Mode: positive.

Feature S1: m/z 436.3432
- 57.0708 | 21 = C4H9+,
- 71.0864 | 39 = C5H11+,
- 74.0972 | 21,
- 89.0605 | 15,
- 96.9225 | 40,
- 97.0061 | 62,
- 97.0094 | 18,
- 115.9751 | 8,
- 149.0237 | 100 = C8H5O3+,
- 164.9208 | 19,
- 167.0342 | 43 = C8H7O4+,
- 191.0708 | 17 = C11H11O3+,
- 195.1236 | 11,
- 209.0813 | 35 = C11H13O4+,
- 232.8980 | 10,
- 232.9087 | 32,
- 234.2316 | 8,
- 394.7216 | 11
Interpretation: Composition C26H46NO4+; not identified further. Class: Benzene and substituted derivatives. RT = 22.0 min Collision energy 27.5.

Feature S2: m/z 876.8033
- 67.0551 | 12 = C5H7+,
- 69.0707 | 16 = C5H9+,
- 71.0864 | 14 = C5H11+,
- 81.0706 | 20 = C6H9+,
- 83.0863 | 23 = C6H11+,
- 85.1019 | 9 = C6H13+,
- 95.0862 | 32 = C7H11+,
- 97.1018 | 17 = C7H13+,
- 109.1017 | 19 = C8H13+,
- 111.1173 | 7 = C8H15+,
- 121.1016 | 12 = C9H13+,
- 123.1172 | 12 = C9H15+,
- 135.1172 | 13 = C10H15+,
- 149.1329 | 6 = C11H17+,
- 265.2531 | 20 = C18H33O+,
- 575.5044 | 10 = C37H67O4+,
- 577.5203 | 100 = C37H69O4+,
- 603.5360 | 51 = C39H71O4+
Interpretation: Level 3: TG 52:2 | C55H102O6 | [M+NH4]+. RT = 22.0 min Collision energy 27.5.

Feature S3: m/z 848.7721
- 67.0551 | 15 = C5H7+,
- 69.0708 | 24 = C5H9+,
- 71.0863 | 20 = C5H11+,
- 81.0706 | 33 = C6H9+,
- 83.0863 | 26 = C6H11+,
- 85.1019 | 11 = C6H13+,
- 95.0862 | 42 = C7H11+,
- 97.1019 | 21 = C7H13+,
- 109.1018 | 26 = C8H13+,
- 111.1176 | 12 = C8H15+,
- 121.1017 | 16 = C9H13+,
- 123.1174 | 13 = C9H15+,
- 135.1170 | 18 = C10H15+,
- 237.2220 | 12 = C16H29O+,
- 265.2531 | 14 = C18H33O+,
- 549.4895 | 100 = C35H65O4+,
- 575.5048 | 91 = C37H67O4+,
- 577.5208 | 74 = C37H69O4+
Interpretation: Level 3: TG 50:2 | C53H98O6 | [M+NH4]+. RT = 21.9 min Collision energy 27.5.

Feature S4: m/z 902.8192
- 67.0551 | 13 = C5H7+,
- 69.0707 | 13 = C5H9+,
- 71.0864 | 7 = C5H11+,
- 81.0706 | 21 = C6H9+,
- 83.0863 | 17 = C6H11+,
- 95.0862 | 27 = C7H11+,
- 97.1018 | 16 = C7H13+,
- 109.1018 | 16 = C8H13+,
- 111.1175 | 8 = C8H15+,
- 121.1017 | 16 = C9H13+,
- 123.1173 | 7 = C9H15+,
- 135.1172 | 12 = C10H15+,
- 149.1328 | 8 = C11H17+,
- 247.2425 | 6 = C18H31+,
- 265.2531 | 17 = C18H33O+,
- 339.2897 | 6,
- 603.5361 | 100 = C39H71O4+,
- 629.5510 | 7 = C41H73O4+
Interpretation: Lipid: TG 54:3 (C57H104O6, [M+NH4]+). RT = 22.0 min Collision energy 27.5.

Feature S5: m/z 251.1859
- 57.0344 | 7 = C3H5O+,
- 57.0708 | 4,
- 59.0501 | 100 = C3H7O+,
- 75.0449 | 4,
- 83.0862 | 5 = C6H11+,
- 89.0604 | 13 = C4H9O2+,
- 98.9848 | 81,
- 101.0967 | 32 = C6H13O+,
- 117.0915 | 20 = C6H13O2+,
- 133.0864 | 5 = C6H13O3+,
- 137.0964 | 5 = C9H13O+,
- 149.0237 | 9,
- 153.0702 | 7,
- 159.0421 | 23,
- 174.9929 | 4,
- 191.1048 | 5,
- 233.0368 | 6,
- 233.1905 | 6
Interpretation: C12H27O5+; most likely C12H26O5 as [M+H]+. No structure assigned. RT = 21.9 min Collision energy 27.5.
Ranked candidates for C12H26O5 [M+H]+: Tetrapropylene glycol, CC(O)COC(C)COC(C)COC(C)CO (0.31); 1-[2-[2-(2-hydroxypropoxy)propoxy]propoxy]propan-2-ol, CC(O)COCC(C)OCC(C)OCC(C)O (0.06); 3-[3-[3-(3-hydroxypropoxy)propoxy]propoxy]propan-1-ol, OCCCOCCCOCCCOCCCO (0.05); CC(O)COC(C)COCC(C)OCC(C)O (0.03); other (0.55)

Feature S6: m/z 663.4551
- 55.0282 | 2,
- 55.0297 | 4,
- 57.0707 | 3,
- 97.0080 | 2,
- 226.9518 | 1,
- 383.1415 | 3 = C22H24O4P+,
- 439.2042 | 23 = C26H32O4P+,
- 495.2671 | 100 = C30H40O4P+,
- 499.2616 | 2,
- 551.3300 | 35 = C34H48O4P+,
- 555.3246 | 11,
- 607.3920 | 8 = C38H56O4P+ loss of C4H8,
- 611.3871 | 4
Interpretation: [M+H]+, C42H63O4P, CC(C)(C)c1ccc(OP(=O)(Oc2ccc(C(C)(C)C)cc2C(C)(C)C)Oc2ccc(C(C)(C)C)cc2C(C)(C)C)c(C(C)(C)C)c1, Tris(2,4-di-tert-butylphenyl)phosphate [level 2]. Class: Organic phosphoric acids and derivatives. RT = 22.0 min Collision energy 27.5.

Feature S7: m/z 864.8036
- 67.0551 | 11 = C5H7+,
- 69.0707 | 22 = C5H9+,
- 71.0863 | 31 = C5H11+,
- 81.0706 | 37 = C6H9+,
- 83.0863 | 30 = C6H11+,
- 85.1018 | 23 = C6H13+,
- 95.0862 | 51 = C7H11+,
- 97.0081 | 14,
- 97.1019 | 22 = C7H13+,
- 109.1017 | 34 = C8H13+,
- 123.1173 | 19 = C9H15+,
- 265.2536 | 10 = C18H33O+,
- 551.5053 | 22 = C35H67O4+,
- 563.5049 | 28 = C36H67O4+,
- 565.5204 | 73 = C36H69O4+,
- 577.5203 | 58 = C37H69O4+,
- 591.5361 | 100 = C38H71O4+,
- 605.5510 | 12
Interpretation: triacylglycerol; TG 51:1; C54H102O6; [M+NH4]+. RT = 22.0 min Collision energy 27.5.

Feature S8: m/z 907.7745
- 69.0707 | 4 = C5H9+,
- 81.0706 | 5 = C6H9+,
- 83.0863 | 4 = C6H11+,
- 90.9774 | 3,
- 95.0863 | 5 = C7H11+,
- 97.0080 | 13,
- 100.8641 | 4,
- 109.1019 | 4 = C8H13+,
- 135.1173 | 3 = C10H15+,
- 226.9521 | 7,
- 228.8092 | 3,
- 265.2538 | 3 = C18H33O+,
- 603.5366 | 17,
- 623.5013 | 3,
- 625.5174 | 23 = C39H70NaO4+,
- 629.5500 | 3 = C39H74NaO4+,
- 651.5342 | 4 = C41H72NaO4+,
- 907.7745 | 100 = precursor
Interpretation: C57H104NaO6+; most likely C57H104O6 as [M+Na]+. No structure assigned. Class: Glycerolipids. RT = 22.0 min Collision energy 27.5.

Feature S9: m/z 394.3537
- 57.0708 | 8 = C4H9+,
- 71.0863 | 10 = C5H11+,
- 80.9486 | 7,
- 82.9456 | 5,
- 89.0604 | 78,
- 97.0063 | 10,
- 107.0710 | 19 = C4H11O3+,
- 133.0863 | 70,
- 149.1176 | 9 = C7H17O3+,
- 150.0269 | 4,
- 151.0969 | 10 = C6H15O4+,
- 177.1125 | 13,
- 195.1232 | 100 = C8H19O5+,
- 227.2017 | 4,
- 280.3133 | 4,
- 312.0525 | 4,
- 355.3449 | 4,
- 377.2631 | 5
Interpretation: C21H48NO5+; most likely C21H44O5 as [M+NH4]+. No structure assigned. Class: Organooxygen compounds. RT = 22.0 min Collision energy 27.5.
Ranked candidates for C21H44O5 [M+NH4]+: 2-[2-[2-(2-tridecoxyethoxy)ethoxy]ethoxy]ethanol, CCCCCCCCCCCCCOCCOCCOCCOCCO (0.13); 2-[2-[2-(2-tridecan-7-yloxyethoxy)ethoxy]ethoxy]ethanol, CCCCCCC(CCCCCC)OCCOCCOCCOCCO (0.06); CCCCCCCCCCCC(C)OCCOCCOCCOCCO (in silico) (0.04); other (0.77)

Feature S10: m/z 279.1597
- 57.0708 | 19 = C4H9+,
- 101.0603 | 1,
- 149.0237 | 100 = C8H5O3+,
- 167.0342 | 5 = C8H7O4+,
- 191.0707 | 13 = C11H11O3+ loss of C5H12O,
- 209.0813 | 18 = C11H13O4+ loss of C5H10
Interpretation: C16H23O4+; most likely C16H22O4 as [M+H]+. No structure assigned. Class: Benzene and substituted derivatives. RT = 22.0 min Collision energy 27.5.
Ranked candidates for C16H22O4 [M+H]+: 2-O-pentan-2-yl 1-O-propyl benzene-1,2-dicarboxylate, CCCOC(=O)c1ccccc1C(=O)OC(C)CCC (0.06); Dibutyl phthalate, CCCCOC(=O)c1ccccc1C(=O)OCCCC (0.04); Diisobutyl phthalate, CC(C)COC(=O)c1ccccc1C(=O)OCC(C)C (0.03); other (0.87)

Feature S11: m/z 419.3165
- 57.0708 | 28 = C4H9+,
- 71.0863 | 51 = C5H11+,
- 80.9486 | 2,
- 82.9456 | 2,
- 85.1019 | 29 = C6H13+,
- 97.0066 | 8,
- 105.0355 | 2,
- 107.0497 | 100 = C7H7O+,
- 107.9674 | 2,
- 121.0652 | 4 = C8H9O+,
- 124.8383 | 2,
- 149.0237 | 21 = C8H5O3+,
- 149.0602 | 11 = C9H9O2+,
- 167.0345 | 3,
- 191.0710 | 3,
- 209.0815 | 4,
- 251.0478 | 2,
- 307.1102 | 2
Interpretation: C26H43O4+; most likely C26H42O4 as [M+H]+. No structure assigned. RT = 22.0 min Collision energy 27.5.

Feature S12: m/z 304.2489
- 55.0550 | 2,
- 69.0707 | 22 = C5H9+,
- 71.0500 | 2,
- 82.9456 | 4,
- 83.0863 | 2,
- 89.0604 | 2,
- 90.9773 | 2,
- 91.0549 | 2,
- 97.0067 | 4,
- 111.1174 | 100 = C8H15+,
- 113.0603 | 3,
- 121.1015 | 1,
- 199.1699 | 9 = C12H23O2+,
- 203.1280 | 1,
- 212.2376 | 2,
- 286.9593 | 2
Interpretation: Composition C16H34NO4+; not identified further. Class: Carboxylic acids and derivatives. RT = 22.0 min Collision energy 27.5.

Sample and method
Sample origin: Homo sapiens
Mass spectrometer: Thermo Q Exactive Orbitrap
Preparation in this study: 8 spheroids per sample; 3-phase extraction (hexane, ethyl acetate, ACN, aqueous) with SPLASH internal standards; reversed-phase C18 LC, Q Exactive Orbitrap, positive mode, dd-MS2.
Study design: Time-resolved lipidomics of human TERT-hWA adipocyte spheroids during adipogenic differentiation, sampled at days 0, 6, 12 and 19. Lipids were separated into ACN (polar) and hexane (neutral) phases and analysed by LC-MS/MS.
Strain: TERT-hWA
Extract: hexane phase
Method: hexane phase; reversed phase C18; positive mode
Time: day 6
Treatment: adipogenic differentiation cocktail
Material: Adipocyte spheroids
Dataset: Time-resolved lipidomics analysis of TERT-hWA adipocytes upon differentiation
